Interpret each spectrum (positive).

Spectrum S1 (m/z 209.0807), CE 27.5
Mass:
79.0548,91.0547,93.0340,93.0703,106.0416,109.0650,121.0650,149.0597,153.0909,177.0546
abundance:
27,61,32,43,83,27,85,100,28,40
The ion is C11H13O4+. (p = 1.00).
Peak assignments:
- 177.0546: C10H9O3+
- 153.0909: C9H13O2+
- 149.0597: C9H9O2+
- 121.0650: C8H9O+
- 109.0650: C7H9O+
- 106.0416: C7H6O+•
- 93.0703: C7H9+
- 93.0340: C6H5O+
- 91.0547: C7H7+
- 79.0548: C6H7+

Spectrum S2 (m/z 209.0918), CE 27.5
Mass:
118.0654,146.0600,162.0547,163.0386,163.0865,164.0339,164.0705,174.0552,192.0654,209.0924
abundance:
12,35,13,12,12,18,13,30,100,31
C10H13N2O3+; most likely C10H12N2O3 as [M+H]+. No structure assigned. (p = 0.82).
Peak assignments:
- 209.0924: precursor
- 192.0654: C10H10NO3+
- 174.0552: C10H8NO2+
- 164.0705: C9H10NO2+
- 164.0339: C8H6NO3+
- 163.0865: C9H11N2O+
- 163.0386: C9H7O3+
- 162.0547: C9H8NO2+
- 146.0600: C9H8NO+
- 118.0654: C8H8N+

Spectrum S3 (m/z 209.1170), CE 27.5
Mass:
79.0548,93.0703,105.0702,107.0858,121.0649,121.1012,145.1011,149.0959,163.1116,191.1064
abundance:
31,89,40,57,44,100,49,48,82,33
The ion is C12H17O3+. (p = 1.00).
Peak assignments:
- 191.1064: C12H15O2+
- 163.1116: C11H15O+
- 149.0959: C10H13O+
- 145.1011: C11H13+
- 121.1012: C9H13+
- 121.0649: C8H9O+
- 107.0858: C8H11+
- 105.0702: C8H9+
- 93.0703: C7H9+
- 79.0548: C6H7+

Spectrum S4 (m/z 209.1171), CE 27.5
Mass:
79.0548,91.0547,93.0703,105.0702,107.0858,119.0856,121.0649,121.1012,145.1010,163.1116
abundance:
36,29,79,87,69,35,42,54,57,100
The ion is C12H17O3+. (p = 1.00).
Peak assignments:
- 163.1116: C11H15O+
- 145.1010: C11H13+
- 121.1012: C9H13+
- 121.0649: C8H9O+
- 119.0856: C9H11+
- 107.0858: C8H11+
- 105.0702: C8H9+
- 93.0703: C7H9+
- 91.0547: C7H7+
- 79.0548: C6H7+

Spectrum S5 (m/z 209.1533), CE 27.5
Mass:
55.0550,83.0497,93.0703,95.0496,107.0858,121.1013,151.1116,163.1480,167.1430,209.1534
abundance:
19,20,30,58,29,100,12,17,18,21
The ion is C13H21O2+. (p = 1.00).
Ranked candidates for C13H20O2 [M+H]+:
- CC(=O)C=CC12OC1(C)CCCC2(C)C (11%)
- none of these (89%)
Peak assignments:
- 209.1534: precursor
- 167.1430: C11H19O+
- 163.1480: C12H19+
- 151.1116: C10H15O+
- 121.1013: C9H13+
- 107.0858: C8H11+
- 95.0496: C6H7O+
- 93.0703: C7H9+
- 83.0497: C5H7O+
- 55.0550: C4H7+

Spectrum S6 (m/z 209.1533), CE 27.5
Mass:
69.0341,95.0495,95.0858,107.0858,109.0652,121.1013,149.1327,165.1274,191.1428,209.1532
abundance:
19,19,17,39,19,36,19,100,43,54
The ion is C13H21O2+. (p = 1.00).
Peak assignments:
- 209.1532: precursor
- 191.1428: C13H19O+
- 165.1274: C11H17O+
- 149.1327: C11H17+
- 121.1013: C9H13+
- 109.0652: C7H9O+
- 107.0858: C8H11+
- 95.0858: C7H11+
- 95.0495: C6H7O+
- 69.0341: C4H5O+

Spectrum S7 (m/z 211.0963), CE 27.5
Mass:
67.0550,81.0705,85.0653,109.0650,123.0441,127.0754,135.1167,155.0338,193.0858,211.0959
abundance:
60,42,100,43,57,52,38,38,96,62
C11H15O4+; most likely C11H14O4 as [M+H]+. No structure assigned. (p = 0.96).
Ranked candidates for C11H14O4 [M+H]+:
- 1-(2,4,6-trihydroxyphenyl)pentan-1-one, CCCCC(=O)c1c(O)cc(O)cc1O (10%)
- 2-methylbutanoyl phloroglucinol, CCC(C)C(=O)c1c(O)cc(O)cc1O (5%)
- none of these (85%)
Peak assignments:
- 211.0959: precursor
- 193.0858: C11H13O3+
- 155.0338: C7H7O4+
- 127.0754: C7H11O2+
- 123.0441: C7H7O2+
- 109.0650: C7H9O+
- 85.0653: C5H9O+
- 81.0705: C6H9+
- 67.0550: C5H7+

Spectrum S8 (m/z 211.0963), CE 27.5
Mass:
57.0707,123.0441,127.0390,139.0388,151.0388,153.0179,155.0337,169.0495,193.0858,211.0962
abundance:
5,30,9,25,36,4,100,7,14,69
Level 2: phlorisovalerophenone | C11H14O4 | [M+H]+ | CC(C)CC(=O)c1c(O)cc(O)cc1O. Class: Organic oxygen compounds > Organooxygen compounds.
Peak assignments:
- 211.0962: precursor
- 193.0858: C11H13O3+
- 169.0495: C8H9O4+
- 155.0337: C7H7O4+
- 153.0179: C7H5O4+
- 151.0388: C8H7O3+
- 139.0388: C7H7O3+
- 127.0390: C6H7O3+
- 123.0441: C7H7O2+

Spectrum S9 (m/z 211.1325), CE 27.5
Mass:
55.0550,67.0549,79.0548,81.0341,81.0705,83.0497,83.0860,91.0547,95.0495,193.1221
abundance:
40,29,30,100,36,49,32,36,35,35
The ion is C12H19O3+. (p = 1.00).
Ranked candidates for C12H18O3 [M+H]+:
- 2-furan-octanoic acid, O=C(O)CCCCCCCc1ccco1 (47%)
- none of these (53%)
Peak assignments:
- 193.1221: C12H17O2+
- 95.0495: C6H7O+
- 91.0547: C7H7+
- 83.0860: C6H11+
- 83.0497: C5H7O+
- 81.0705: C6H9+
- 81.0341: C5H5O+
- 79.0548: C6H7+
- 67.0549: C5H7+
- 55.0550: C4H7+

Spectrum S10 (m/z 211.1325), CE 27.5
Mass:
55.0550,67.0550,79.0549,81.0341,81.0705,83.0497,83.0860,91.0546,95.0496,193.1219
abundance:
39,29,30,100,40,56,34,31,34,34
The ion is C12H19O3+. (p = 1.00).
Ranked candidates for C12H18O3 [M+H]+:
- 2-furan-octanoic acid, O=C(O)CCCCCCCc1ccco1 (47%)
- none of these (53%)
Peak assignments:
- 193.1219: C12H17O2+
- 95.0496: C6H7O+
- 91.0546: C7H7+
- 83.0860: C6H11+
- 83.0497: C5H7O+
- 81.0705: C6H9+
- 81.0341: C5H5O+
- 79.0549: C6H7+
- 67.0550: C5H7+
- 55.0550: C4H7+

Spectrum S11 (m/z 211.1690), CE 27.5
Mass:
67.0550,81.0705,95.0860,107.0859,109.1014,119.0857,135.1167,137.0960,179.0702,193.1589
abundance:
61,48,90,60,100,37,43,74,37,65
The ion is C13H23O2+. (p = 1.00).
Peak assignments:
- 193.1589: C13H21O+
- 137.0960: C9H13O+
- 135.1167: C10H15+
- 109.1014: C8H13+
- 107.0859: C8H11+
- 95.0860: C7H11+
- 81.0705: C6H9+
- 67.0550: C5H7+

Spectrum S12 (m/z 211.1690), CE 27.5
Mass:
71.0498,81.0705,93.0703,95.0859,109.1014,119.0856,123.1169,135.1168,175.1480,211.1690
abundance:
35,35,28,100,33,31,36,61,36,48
C13H23O2+; most likely C13H22O2 as [M+H]+. No structure assigned. (p = 0.97).
Peak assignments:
- 211.1690: precursor
- 175.1480: C13H19+
- 135.1168: C10H15+
- 123.1169: C9H15+
- 109.1014: C8H13+
- 95.0859: C7H11+
- 93.0703: C7H9+
- 81.0705: C6H9+
- 71.0498: C4H7O+

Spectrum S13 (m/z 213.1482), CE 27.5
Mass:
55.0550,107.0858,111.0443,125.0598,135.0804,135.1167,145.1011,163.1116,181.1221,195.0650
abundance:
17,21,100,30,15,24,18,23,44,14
The ion is C12H21O3+. (p = 1.00).
Peak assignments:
- 181.1221: C11H17O2+
- 163.1116: C11H15O+
- 145.1011: C11H13+
- 135.1167: C10H15+
- 135.0804: C9H11O+
- 125.0598: C7H9O2+
- 111.0443: C6H7O2+
- 107.0858: C8H11+
- 55.0550: C4H7+

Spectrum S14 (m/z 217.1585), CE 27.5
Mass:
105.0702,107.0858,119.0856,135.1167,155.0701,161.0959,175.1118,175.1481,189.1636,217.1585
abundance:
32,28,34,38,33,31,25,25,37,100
The ion is C15H21O+. (p = 1.00).
Peak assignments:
- 217.1585: precursor
- 189.1636: C14H21+
- 175.1481: C13H19+
- 175.1118: C12H15O+
- 161.0959: C11H13O+
- 135.1167: C10H15+
- 119.0856: C9H11+
- 107.0858: C8H11+
- 105.0702: C8H9+

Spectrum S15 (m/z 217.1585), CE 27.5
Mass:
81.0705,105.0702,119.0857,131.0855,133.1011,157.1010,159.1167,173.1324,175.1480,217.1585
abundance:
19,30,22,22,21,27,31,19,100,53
The ion is C15H21O+. (p = 1.00).
Peak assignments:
- 217.1585: precursor
- 175.1480: C13H19+
- 173.1324: C13H17+
- 159.1167: C12H15+
- 157.1010: C12H13+
- 133.1011: C10H13+
- 131.0855: C10H11+
- 119.0857: C9H11+
- 105.0702: C8H9+
- 81.0705: C6H9+

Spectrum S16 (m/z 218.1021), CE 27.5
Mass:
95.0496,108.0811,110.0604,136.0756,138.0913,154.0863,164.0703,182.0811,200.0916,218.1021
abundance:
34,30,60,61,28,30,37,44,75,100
The ion is C9H16NO5+. (p = 0.99).
Peak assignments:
- 218.1021: precursor
- 200.0916: C9H14NO4+
- 182.0811: C9H12NO3+
- 164.0703: C9H10NO2+
- 154.0863: C8H12NO2+
- 138.0913: C8H12NO+
- 136.0756: C8H10NO+
- 110.0604: C6H8NO+
- 108.0811: C7H10N+
- 95.0496: C6H7O+

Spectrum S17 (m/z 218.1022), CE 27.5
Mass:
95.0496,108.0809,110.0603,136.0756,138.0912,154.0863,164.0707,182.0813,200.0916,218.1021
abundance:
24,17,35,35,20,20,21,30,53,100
The ion is C9H16NO5+. (p = 0.99).
Peak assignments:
- 218.1021: precursor
- 200.0916: C9H14NO4+
- 182.0813: C9H12NO3+
- 164.0707: C9H10NO2+
- 154.0863: C8H12NO2+
- 138.0912: C8H12NO+
- 136.0756: C8H10NO+
- 110.0603: C6H8NO+
- 108.0809: C7H10N+
- 95.0496: C6H7O+

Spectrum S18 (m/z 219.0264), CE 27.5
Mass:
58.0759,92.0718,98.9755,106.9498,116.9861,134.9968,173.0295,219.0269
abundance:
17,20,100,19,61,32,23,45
Unassigned.

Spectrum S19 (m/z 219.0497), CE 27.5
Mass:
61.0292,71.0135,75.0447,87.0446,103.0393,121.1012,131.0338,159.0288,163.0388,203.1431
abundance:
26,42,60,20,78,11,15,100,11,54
C8H11O7+; most likely C8H10O7 as [M+H]+. No structure assigned. (p = 0.91).
Peak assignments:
- 159.0288: C6H7O5+
- 131.0338: C5H7O4+
- 103.0393: C4H7O3+
- 87.0446: C4H7O2+
- 75.0447: C3H7O2+
- 71.0135: C3H3O2+
- 61.0292: C2H5O2+

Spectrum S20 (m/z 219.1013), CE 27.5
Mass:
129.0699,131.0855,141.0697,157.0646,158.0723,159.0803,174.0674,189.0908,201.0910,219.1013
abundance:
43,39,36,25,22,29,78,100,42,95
The ion is C13H15O3+. (p = 1.00).
Peak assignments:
- 219.1013: precursor
- 201.0910: C13H13O2+
- 189.0908: C12H13O2+
- 174.0674: C11H10O2+•
- 159.0803: C11H11O+
- 158.0723: C11H10O+•
- 157.0646: C11H9O+
- 141.0697: C11H9+
- 131.0855: C10H11+
- 129.0699: C10H9+

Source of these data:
Source given for the study: Kadsura longipedunculata
MS platform: Q Exactive
Title: Reference metabolome of Kadsura longipedunculata, several tissues, redundant spectra removed
